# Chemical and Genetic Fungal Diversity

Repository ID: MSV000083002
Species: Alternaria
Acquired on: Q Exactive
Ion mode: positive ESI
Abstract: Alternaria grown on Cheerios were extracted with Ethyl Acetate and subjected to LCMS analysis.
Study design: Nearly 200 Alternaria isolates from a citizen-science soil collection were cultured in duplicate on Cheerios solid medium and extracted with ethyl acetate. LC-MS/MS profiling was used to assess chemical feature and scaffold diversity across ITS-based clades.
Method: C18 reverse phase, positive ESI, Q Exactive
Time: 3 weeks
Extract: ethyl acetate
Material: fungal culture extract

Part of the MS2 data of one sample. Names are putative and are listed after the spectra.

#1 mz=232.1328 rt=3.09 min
84.0443 4 C4H6NO+
105.0697 7 C8H9+
112.0755 100 C6H10NO+
113.0787 3
121.0646 12 C8H9O+
122.0963 3
134.0599 2
137.0706 3
159.0914 13
160.0754 18 C10H10NO+ (C4H8O lost)
162.0909 3
174.0546 3
174.0909 3
177.1025 8
205.0853 2
214.1227 5 C14H16NO+ (H2O lost)
215.1173 4
232.1321 17 C14H18NO2+ (precursor)
#2 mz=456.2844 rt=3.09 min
121.0646 29 C8H9O+
136.0755 8 C8H10NO+
154.0861 6 C8H12NO2+
181.0855 6 C10H13O3+
183.1491 6 C10H19N2O+
208.1327 7 C12H18NO2+
209.1645 100 C12H21N2O+
210.1123 9 C11H16NO3+
210.1684 5
232.0963 13 C13H14NO3+
256.1328 76 C16H18NO2+
257.1355 8
260.0921 6 C14H14NO4+
274.1432 37 C16H20NO3+
298.0728 8
318.2165 10 C18H28N3O2+
438.2742 40 C26H36N3O3+ (H2O lost)
439.2777 7
#3 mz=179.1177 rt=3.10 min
120.0442 100 C7H6NO+ (C3H9N lost)
121.0645 18 C8H9O+ (C2H6N2 lost)
123.0913 14 C7H11N2+ (C3H4O lost)
135.0914 3
138.0547 14
138.0910 4 C8H12NO+ (C2H3N lost)
161.0594 2
161.1070 3
162.0545 10
179.1176 17 C10H15N2O+ (precursor)

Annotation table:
1 (232.1328): The ion is C14H18NO2+. Estimated probability 0.97.
2 (456.2844): The ion is C26H38N3O4+. Estimated probability 0.94.
3 (179.1177): The ion is C10H15N2O+. Estimated probability 0.95.
